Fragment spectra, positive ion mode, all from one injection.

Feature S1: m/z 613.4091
{(55.0187 79) C3H3O+ | (55.0551 133) C4H7+ | (67.0550 158) C5H7+ | (69.0706 81) C5H9+ | (79.0549 240) C6H7+ | (81.0705 298) C6H9+ | (83.0862 78) C6H11+ | (91.0547 154) C7H7+ | (93.0703 174) C7H9+ | (95.0860 108) C7H11+ | (97.0652 86) C6H9O+ | (105.0704 131) C8H9+ | (107.0861 97) C8H11+ | (109.0653 111) C7H9O+ | (119.0857 84) C9H11+ | (121.1017 78) C9H13+ | (131.0857 75) C10H11+ | (275.2004 140) C18H27O2+ | (321.2065 78) C19H29O4+ | (349.2365 114) | (595.3983 436) C37H55O6+ loss of H2O | (613.4097 999) precursor}
Assignment: The ion is best explained as C37H57O7+. RT 709 s.

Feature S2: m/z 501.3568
{(55.0551 67) C4H7+ | (67.0550 185) C5H7+ | (69.0706 46) C5H9+ | (79.0548 217) C6H7+ | (81.0705 195) C6H9+ | (83.0861 33) C6H11+ | (91.0547 117) C7H7+ | (93.0704 225) C7H9+ | (95.0497 25) C6H7O+ | (95.0859 68) C7H11+ | (97.0652 23) C6H9O+ | (105.0702 59) C8H9+ | (107.0858 70) C8H11+ | (117.0703 32) C9H9+ | (119.0858 44) C9H11+ | (121.1013 106) C9H13+ | (131.0853 47) C10H11+ | (133.1013 48) C10H13+ | (135.1170 27) C10H15+ | (149.1325 48) C11H17+ | (159.1172 27) C12H15+ | (501.3571 999) precursor}
Assignment: Composition C31H49O5+; not identified further. Estimated probability 0.91. RT 751 s.

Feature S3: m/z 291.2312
{(55.0549 91) C4H7+ | (67.0549 194) C5H7+ | (69.0704 71) C5H9+ | (79.0548 342) C6H7+ | (81.0705 204) C6H9+ | (91.0549 130) C7H7+ | (93.0703 547) C7H9+ | (95.0493 62) C6H7O+ | (95.0858 145) C7H11+ | (105.0702 104) C8H9+ | (107.0858 350) C8H11+ | (109.1012 110) C8H13+ | (121.1012 345) C9H13+ | (133.1012 84) C10H13+ | (135.1168 376) C10H15+ | (147.1167 77) C11H15+ | (149.1325 252) C11H17+ | (161.1324 63) C12H17+ | (163.1480 102) C12H19+ | (241.1949 72) C18H25+ loss of CH6O2 | (259.2058 101) C18H27O+ loss of CH4O | (291.2314 999) precursor}
Assignment: Composition C19H31O2+; not identified further. Estimated probability 1.00. RT 682 s.

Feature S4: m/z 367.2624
{(67.0550 346) C5H7+ | (79.0548 313) C6H7+ | (81.0704 467) C6H9+ | (91.0547 516) C7H7+ | (93.0703 761) C7H9+ | (95.0496 374) C6H7O+ | (95.0859 583) C7H11+ | (105.0702 756) C8H9+ | (107.0858 526) C8H11+ | (109.1015 462) C8H13+ | (119.0856 909) C9H11+ | (121.1015 498) C9H13+ | (131.0855 507) C10H11+ | (133.1011 595) C10H13+ | (145.1012 662) C11H13+ | (157.1014 576) C12H13+ | (159.1167 369) C12H15+ | (161.0961 420) C11H13O+ | (209.1325 330) C16H17+ | (227.1426 395) C16H19O+ | (349.2514 312) | (367.2629 999) precursor}
Assignment: Composition C25H35O2+; not identified further. Estimated probability 0.99. RT 702 s.
Structure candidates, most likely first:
  0.19 CC(C=O)=CC=CC=C(C)C=CC=C(C)C=CC1C(C)=CC(O)CC1(C)C as [M+H]+
  0.08 CC(C=O)=CC=CC=C(C)C=CC=C(C)C=CC1(O)C(C)(C)CCCC1(C)O as [M+H-H2O]+
  0.73 other

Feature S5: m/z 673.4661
{(55.0551 192) C4H7+ | (67.0550 294) C5H7+ | (69.0706 142) C5H9+ | (71.0498 138) C4H7O+ | (79.0548 278) C6H7+ | (81.0704 606) C6H9+ | (83.0861 207) C6H11+ | (91.0547 305) C7H7+ | (93.0703 268) C7H9+ | (95.0861 210) C7H11+ | (105.0702 353) C8H9+ | (109.0651 224) C7H9O+ | (119.0859 206) C9H11+ | (131.0855 167) C10H11+ | (133.1014 150) C10H13+ | (147.1166 148) C11H15+ | (275.2001 754) C18H27O2+ | (349.2364 476) | (623.4302 999) C39H59O6+ loss of CH6O2 | (624.4326 153) | (641.4413 616) C39H61O7+ loss of CH4O | (655.4568 289) C40H63O7+ loss of H2O}
Assignment: Tentative composition C40H65O8+. Estimated probability 0.78. RT 664 s.

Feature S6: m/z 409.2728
{(55.0550 80) C4H7+ | (67.0548 69) C5H7+ | (81.0706 149) C6H9+ | (91.0546 127) C7H7+ | (93.0704 139) C7H9+ | (95.0495 207) C6H7O+ | (95.0859 126) C7H11+ | (101.0601 65) C5H9O2+ | (105.0703 362) C8H9+ | (119.0858 268) C9H11+ | (131.0857 69) C10H11+ | (133.1015 84) C10H13+ | (145.1007 107) C11H13+ | (147.1171 175) C11H15+ | (151.0753 66) C9H11O2+ | (157.1014 80) C12H13+ | (165.0903 122) C10H13O2+ | (169.0262 60) | (175.1119 144) C12H15O+ | (221.1537 374) C14H21O2+ | (234.1617 96) C15H22O2+• | (409.2735 999) precursor}
Assignment: Composition C27H37O3+; not identified further. Estimated probability 0.99. RT 691 s.

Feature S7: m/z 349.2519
{(67.0550 143) C5H7+ | (79.0548 213) C6H7+ | (81.0705 222) C6H9+ | (91.0547 207) C7H7+ | (93.0704 362) C7H9+ | (95.0497 150) C6H7O+ | (95.0861 235) C7H11+ | (105.0701 374) C8H9+ | (107.0858 293) C8H11+ | (109.1014 225) C8H13+ | (119.0857 459) C9H11+ | (121.1013 475) C9H13+ | (131.0858 240) C10H11+ | (133.1013 222) C10H13+ | (143.0851 169) C11H11+ | (145.1012 282) C11H13+ | (157.1014 245) C12H13+ | (159.1169 159) C12H15+ | (171.1171 152) C13H15+ | (209.1330 140) C16H17+ | (227.1432 189) C16H19O+ | (349.2518 999) precursor}
Assignment: Composition C25H33O+; not identified further. Estimated probability 0.91. Possibly an in-source product of S4. RT 702 s.

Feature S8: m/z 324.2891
{(55.0551 50) C4H7+ | (62.0608 999) C2H8NO+ | (67.0549 116) C5H7+ | (69.0706 39) | (79.0548 25) | (81.0704 112) C6H9+ | (83.0860 23) | (93.0703 37) | (95.0859 87) C7H11+ | (107.0857 22) | (109.1015 39) | (123.1169 23) | (284.2954 41) | (306.2793 40) C20H36NO+ loss of H2O | (307.2625 38) | (324.2894 559) precursor}
Assignment: Lipid NAE 18:2 (C20H37NO2, [M+H]+); chains and positions are not fixed. Estimated probability 0.99. RT 695 s.

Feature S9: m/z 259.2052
{(69.0706 202) C5H9+ | (71.0498 172) C4H7O+ | (85.0653 182) C5H9O+ | (93.0702 84) C7H9+ | (95.0860 94) C7H11+ | (105.0702 146) C8H9+ | (107.0858 118) C8H11+ | (109.1016 133) C8H13+ | (119.0857 343) C9H11+ | (123.1169 165) C9H15+ | (133.1011 195) C10H13+ | (135.0806 127) C9H11O+ | (145.1011 177) C11H13+ | (147.1167 92) C11H15+ | (159.1169 181) C12H15+ | (161.1323 184) C12H17+ loss of C6H10O | (171.1167 129) C13H15+ loss of C5H12O | (175.1481 678) C13H19+ loss of C5H8O | (185.1324 104) C14H17+ loss of C4H10O | (201.1638 205) C15H21+ loss of C3H6O | (241.1950 163) C18H25+ loss of H2O | (259.2055 999) precursor}
Assignment: Composition C18H27O+; not identified further. Class: Prenol lipids. Estimated probability 1.00. RT 760 s.

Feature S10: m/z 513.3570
{(55.0551 82) C4H7+ | (67.0549 161) C5H7+ | (69.0704 34) C5H9+ | (79.0548 297) C6H7+ | (81.0704 137) C6H9+ | (83.0498 38) C5H7O+ | (89.0602 36) | (91.0547 151) C7H7+ | (93.0703 240) C7H9+ | (95.0495 57) C6H7O+ | (95.0860 86) C7H11+ | (105.0702 104) C8H9+ | (107.0856 57) C8H11+ | (119.0859 65) C9H11+ | (121.1013 96) C9H13+ | (129.0700 38) C10H9+ | (133.1017 34) C10H13+ | (147.1168 72) C11H15+ | (161.1324 29) C12H17+ | (171.1163 54) C13H15+ | (207.1382 29) C13H19O2+ | (513.3569 999) precursor}
Assignment: Composition C32H49O5+; not identified further. Estimated probability 0.99. RT 719 s.

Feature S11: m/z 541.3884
{(55.0550 68) C4H7+ | (67.0550 220) C5H7+ | (69.0707 50) C5H9+ | (79.0548 254) C6H7+ | (81.0705 196) C6H9+ | (83.0497 38) C5H7O+ | (91.0547 182) C7H7+ | (93.0703 250) C7H9+ | (95.0495 57) C6H7O+ | (95.0861 103) C7H11+ | (105.0702 141) C8H9+ | (107.0859 91) C8H11+ | (109.1013 31) C8H13+ | (117.0702 40) C9H9+ | (119.0857 84) C9H11+ | (121.1015 60) C9H13+ | (129.0701 33) C10H9+ | (133.1011 46) C10H13+ | (147.1167 86) C11H15+ | (161.1326 30) C12H17+ | (171.1164 65) C13H15+ | (541.3884 999) precursor}
Assignment: Composition C34H53O5+; not identified further. Estimated probability 0.98. RT 711 s.

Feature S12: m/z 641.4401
{(55.0187 137) C3H3O+ | (55.0550 149) C4H7+ | (67.0549 247) C5H7+ | (69.0706 153) C5H9+ | (79.0549 269) C6H7+ | (81.0705 399) C6H9+ | (91.0547 259) C7H7+ | (93.0703 219) C7H9+ | (95.0860 206) C7H11+ | (97.0652 261) C6H9O+ | (105.0702 312) C8H9+ | (107.0495 143) C7H7O+ | (107.0859 195) C8H11+ | (119.0858 167) C9H11+ | (131.0857 144) C10H11+ | (133.1012 180) C10H13+ | (145.1011 126) C11H13+ | (275.2005 729) C18H27O2+ | (349.2371 355) C21H33O4+ | (623.4299 999) C39H59O6+ loss of H2O | (624.4336 156) | (641.4406 667) precursor}
Assignment: Tentative composition C39H61O7+. Estimated probability 0.72. RT 655 s.

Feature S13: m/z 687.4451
{(55.0551 170) C4H7+ | (67.0550 229) C5H7+ | (69.0705 133) C5H9+ | (71.0498 145) C4H7O+ | (79.0549 217) C6H7+ | (81.0705 326) C6H9+ | (91.0547 229) C7H7+ | (93.0704 245) C7H9+ | (95.0861 151) C7H11+ | (105.0702 203) C8H9+ | (107.0859 161) C8H11+ | (131.0856 124) C10H11+ | (133.1013 133) C10H13+ | (135.0807 136) C9H11O+ | (275.2003 509) C18H27O2+ | (349.2367 231) C21H33O4+ | (395.2421 166) C22H35O6+ | (637.4084 129) | (655.4160 116) | (669.4351 999) C40H61O8+ loss of H2O | (670.4389 159) | (687.4447 438) precursor}
Assignment: Tentative composition C40H63O9+. Estimated probability 0.52. RT 676 s.

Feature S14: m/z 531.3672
{(55.0550 115) C4H7+ | (67.0549 350) C5H7+ | (79.0548 421) C6H7+ | (81.0704 290) C6H9+ | (91.0547 271) C7H7+ | (93.0703 435) C7H9+ | (95.0495 84) C6H7O+ | (95.0860 189) C7H11+ | (105.0702 176) C8H9+ | (107.0858 126) C8H11+ | (109.1014 70) C8H13+ | (119.0858 108) C9H11+ | (121.1013 136) C9H13+ | (133.1011 91) C10H13+ | (145.1014 70) C11H13+ | (147.1168 128) C11H15+ | (171.1167 84) C13H15+ | (281.1744 218) C16H25O4+ | (307.2263 362) C19H31O3+ | (513.3571 999) C32H49O5+ loss of H2O | (514.3605 241) | (531.3683 125) precursor}
Assignment: Composition C32H51O6+; not identified further. Estimated probability 0.94. RT 719 s.

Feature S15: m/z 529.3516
{(55.0550 99) C4H7+ | (67.0550 167) C5H7+ | (69.0706 39) C5H9+ | (79.0548 197) C6H7+ | (81.0705 152) C6H9+ | (83.0861 39) C6H11+ | (91.0547 99) C7H7+ | (93.0703 180) C7H9+ | (95.0496 40) C6H7O+ | (95.0859 78) C7H11+ | (105.0705 58) C8H9+ | (107.0857 76) C8H11+ | (109.1015 49) C8H13+ | (117.0703 60) C9H9+ | (119.0861 52) C9H11+ | (121.1008 81) C9H13+ | (129.0700 39) C10H9+ | (131.0860 48) C10H11+ | (133.1015 48) C10H13+ | (223.1324 89) C13H19O3+ | (511.3445 92) C32H47O5+ loss of H2O | (529.3531 999) precursor}
Assignment: Composition C32H49O6+; not identified further. Estimated probability 0.98. RT 674 s.

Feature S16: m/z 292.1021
{(60.0452 334) C2H6NO+ | (84.0448 135) C4H6NO+ | (85.0292 136) C4H5O2+ | (95.0497 142) C6H7O+ | (98.9845 381) | (103.0394 190) C4H7O3+ | (112.0395 153) C5H6NO2+ | (121.0287 794) C7H5O2+ | (151.0392 175) C8H7O3+ | (154.0502 170) C7H8NO3+ | (167.0339 612) C8H7O4+ | (178.0503 123) C9H8NO3+ | (179.0341 218) C9H7O4+ | (196.0604 235) C9H10NO4+ loss of C2H8O4 | (197.0445 412) C9H9O5+ loss of C2H9NO3 | (214.0715 310) C9H12NO5+ loss of C2H6O3 | (232.0819 273) C9H14NO6+ loss of C2H4O2 | (250.0922 155) C9H16NO7+ loss of C2H2O | (251.0468 162) | (256.0812 193) C11H14NO6+ loss of 2 H2O | (274.0918 999) C11H16NO7+ loss of H2O | (292.1021 815) precursor}
Assignment: Composition C11H18NO8+; not identified further. Estimated probability 1.00. RT 743 s.

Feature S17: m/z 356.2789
{(55.0551 80) C4H7+ | (67.0550 118) C5H7+ | (69.0705 72) C5H9+ | (71.0498 92) C4H7O+ | (79.0550 112) C6H7+ | (81.0705 309) C6H9+ | (83.0861 88) C6H11+ | (91.0547 70) C7H7+ | (93.0704 72) C7H9+ | (95.0862 66) C7H11+ | (105.0700 101) C8H9+ | (107.0494 54) C7H7O+ | (107.0859 65) C8H11+ | (109.0649 149) C7H9O+ | (119.0858 68) C9H11+ | (133.1014 60) C10H13+ | (145.1015 53) C11H13+ | (147.1171 76) C11H15+ | (275.2005 519) C18H27O2+ loss of C2H11NO2 | (276.2045 74) | (307.2264 999) C19H31O3+ loss of CH7NO | (308.2293 144)}
Assignment: Ion C20H38NO4+, likely [M+NH4]+ of C20H34O4; structure open. Estimated probability 0.91. RT 713 s.

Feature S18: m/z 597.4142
{(55.0551 90) C4H7+ | (57.0343 84) C3H5O+ | (67.0549 189) C5H7+ | (79.0548 247) C6H7+ | (81.0704 149) C6H9+ | (91.0546 148) C7H7+ | (93.0704 202) C7H9+ | (95.0495 127) C6H7O+ | (95.0859 81) C7H11+ | (105.0703 123) C8H9+ | (107.0859 61) C8H11+ | (109.0649 129) C7H9O+ | (113.0598 81) C6H9O2+ | (119.0859 96) C9H11+ | (121.1012 91) C9H13+ | (131.0857 71) C10H11+ | (133.1010 54) C10H13+ | (135.0804 88) C9H11O+ | (273.1847 125) C18H25O2+ | (291.1949 95) | (579.4056 79) C37H55O5+ loss of H2O | (597.4137 999) precursor}
Assignment: Tentative composition C37H57O6+. Estimated probability 0.81. RT 715 s.

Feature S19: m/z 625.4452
{(55.0551 70) C4H7+ | (67.0549 120) C5H7+ | (79.0548 114) C6H7+ | (81.0704 159) C6H9+ | (91.0547 142) C7H7+ | (93.0704 138) C7H9+ | (95.0860 109) C7H11+ | (105.0701 132) C8H9+ | (107.0860 87) C8H11+ | (119.0857 114) C9H11+ | (131.0856 88) C10H11+ | (133.1014 93) C10H13+ | (145.1012 72) C11H13+ | (147.1168 82) C11H15+ | (161.1323 62) C12H17+ | (241.1951 75) C18H25+ | (259.2054 158) C18H27O+ | (275.2001 178) C18H27O2+ | (349.2367 134) | (607.4354 290) C39H59O5+ loss of H2O | (608.4379 63) | (625.4453 999) precursor}
Assignment: Tentative composition C39H61O6+. Estimated probability 0.81. RT 707 s.

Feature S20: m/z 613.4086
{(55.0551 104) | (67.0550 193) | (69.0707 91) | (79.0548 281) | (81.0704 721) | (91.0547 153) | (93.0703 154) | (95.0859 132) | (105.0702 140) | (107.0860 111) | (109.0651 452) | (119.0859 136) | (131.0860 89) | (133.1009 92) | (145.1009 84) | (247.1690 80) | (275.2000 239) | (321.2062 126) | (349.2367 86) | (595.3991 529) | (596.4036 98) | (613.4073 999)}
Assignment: Unknown. RT 659 s.

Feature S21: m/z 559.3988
{(55.0550 105) C4H7+ | (67.0550 335) C5H7+ | (79.0549 418) C6H7+ | (81.0705 371) C6H9+ | (89.0603 99) | (91.0547 250) C7H7+ | (93.0704 369) C7H9+ | (95.0860 226) C7H11+ | (105.0704 191) C8H9+ | (107.0858 158) C8H11+ | (119.0860 123) C9H11+ | (121.1013 92) C9H13+ | (145.1011 89) C11H13+ | (147.1167 145) C11H15+ | (171.1168 122) C13H15+ | (207.1393 116) C13H19O2+ | (281.1749 299) C16H25O4+ | (335.2580 346) C21H35O3+ | (541.3892 999) C34H53O5+ loss of H2O | (542.3914 136) | (549.8882 90) | (559.4002 255) precursor}
Assignment: Tentative composition C34H55O6+. Estimated probability 0.81. RT 713 s.

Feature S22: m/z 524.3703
{(57.0707 18) | (60.0815 103) C3H10N+ | (71.0736 39) | (86.0970 322) C5H12N+ | (104.1073 748) C5H14NO+ | (125.0000 172) C2H6O4P+ | (184.0733 827) C5H15NO4P+ | (185.0760 17) | (313.2117 18) | (341.3052 17) | (506.3586 60) | (524.3705 999) precursor}
Assignment: Level 3: LPC 18:0 | C26H54NO7P | [M+H]+. RT 704 s.

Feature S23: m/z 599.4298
{(55.0186 162) C3H3O+ | (55.0550 184) C4H7+ | (67.0549 332) C5H7+ | (69.0706 147) C5H9+ | (79.0549 375) C6H7+ | (81.0704 332) C6H9+ | (91.0549 196) C7H7+ | (93.0704 422) C7H9+ | (95.0860 154) C7H11+ | (97.0652 144) C6H9O+ | (105.0704 261) C8H9+ | (107.0860 236) C8H11+ | (119.0857 164) C9H11+ | (121.1016 171) C9H13+ | (145.1012 152) C11H13+ | (149.0960 197) C10H13O+ | (275.2005 305) C18H27O2+ | (307.2266 384) C19H31O3+ | (349.2373 258) C21H33O4+ | (581.4202 999) C37H57O5+ loss of H2O | (582.4213 197) | (599.4296 834) precursor}
Assignment: Tentative composition C37H59O6+. Estimated probability 0.56. RT 727 s.

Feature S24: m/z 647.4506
{(55.0550 135) C4H7+ | (67.0550 306) C5H7+ | (69.0706 305) C5H9+ | (79.0549 371) C6H7+ | (81.0705 468) C6H9+ | (91.0547 203) C7H7+ | (93.0703 251) C7H9+ | (95.0858 267) C7H11+ | (107.0859 256) C8H11+ | (119.0860 150) C9H11+ | (123.0808 181) C8H11O+ | (143.0702 166) C7H11O3+ | (199.0969 167) C10H15O4+ | (217.1588 139) C15H21O+ | (245.1533 150) C16H21O2+ | (335.2575 530) C21H35O3+ | (369.2265 359) | (597.4138 461) | (615.4283 185) C37H59O7+ loss of CH4O | (629.4404 999) C38H61O7+ loss of H2O | (630.4412 139) | (647.4524 253) precursor}
Assignment: Tentative composition C38H63O8+. Estimated probability 0.69. RT 749 s.

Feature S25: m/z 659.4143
{(55.0550 149) C4H7+ | (67.0551 182) C5H7+ | (69.0705 152) C5H9+ | (71.0498 119) C4H7O+ | (79.0548 378) C6H7+ | (81.0705 825) C6H9+ | (91.0549 235) C7H7+ | (93.0702 226) C7H9+ | (95.0860 163) C7H11+ | (105.0703 240) C8H9+ | (107.0857 130) C8H11+ | (109.0652 310) C7H9O+ | (119.0858 208) C9H11+ | (133.1014 117) C10H13+ | (275.2005 387) C18H27O2+ | (349.2372 168) C21H33O4+ | (367.2116 361) C20H31O6+ | (609.3745 166) | (627.3851 62) | (641.4049 999) C38H57O8+ loss of H2O | (642.4101 231) | (659.4135 349) precursor}
Assignment: Composition C38H59O9+; not identified further. Estimated probability 0.98. RT 676 s.

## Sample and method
Study design: Arabidopsis Col-0 plants were locally inoculated with avirulent or virulent Pseudomonas syringae, or MgCl2 as control, to induce systemic acquired resistance. Metabolomics of local infected leaves and uninfected distal leaves was compared.
Run type: pooled QC
Study: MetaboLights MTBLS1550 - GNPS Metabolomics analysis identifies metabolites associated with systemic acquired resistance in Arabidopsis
Keywords: GNPS Metabolomics MetaboLights
MassIVE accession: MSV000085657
